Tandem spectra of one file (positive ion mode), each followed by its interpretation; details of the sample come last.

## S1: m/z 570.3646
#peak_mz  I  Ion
86.0959  74  C5H12N+
104.1094  342
184.0750  999
185.0772  80
552.3472  79  C30H51NO6P+ (H2O lost)
Best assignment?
Likely formula C30H52NO7P ([M+H]+, ion C30H53NO7P+). (p = 0.96). tR 5.9 min.

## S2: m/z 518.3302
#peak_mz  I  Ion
104.1089  301  C5H14NO+
146.9836  83
313.2732  77  C19H37O3+
459.1977  33
459.2477  488  C21H41NaO7P+ (C3H9N lost)
460.2526  97
515.3097  63
515.8153  51
516.3229  33
518.3226  999  C24H50NNaO7P+ precursor
What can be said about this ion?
Lipid LPC 16:0 (C24H50NO7P, [M+Na]+); chains and positions are not fixed. (p = 0.92). tR 6.0 min.

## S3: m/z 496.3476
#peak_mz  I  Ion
104.1080  276  C5H14NO+
184.0758  554
185.0804  53
258.1197  34
313.2770  72  C19H37O3+
478.3418  50
496.3417  999  C24H51NO7P+ precursor
Annotation?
The ion is C24H51NO7P+. Class: Glycerophospholipids. (p = 0.99). tR 6.1 min.

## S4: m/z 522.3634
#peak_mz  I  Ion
124.9990  56  C2H6O4P+
184.0739  999  C5H15NO4P+
185.0781  119
186.0717  46
What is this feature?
The ion is C26H53NO7P+. Class: Glycerophospholipids. (p = 1.00). tR 6.1 min.

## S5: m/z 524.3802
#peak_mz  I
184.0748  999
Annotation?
The ion is C26H55NO7P+. (p = 1.00). tR 6.6 min.

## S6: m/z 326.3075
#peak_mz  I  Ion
93.0694  82  C7H9+
95.0864  71  C7H11+
117.0953  73
125.0963  79  C8H13O+
267.2667  408  C18H35O+ (C2H5NO lost)
268.2670  79  C17H34NO+ (C3H6O lost)
285.2796  999  C18H37O2+ (C2H3N lost)
286.2819  140
303.2805  71
307.2699  75
What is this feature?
The ion is C20H40NO2+. (p = 0.96). tR 7.9 min.

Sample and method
Organism or sample type: Homo sapiens
Mass spectrometer: maXis
Preparation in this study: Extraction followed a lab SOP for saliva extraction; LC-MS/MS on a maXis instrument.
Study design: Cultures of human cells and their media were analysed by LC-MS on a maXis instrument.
Material: cell culture
Method: maXis
Data set: Human cell cultures
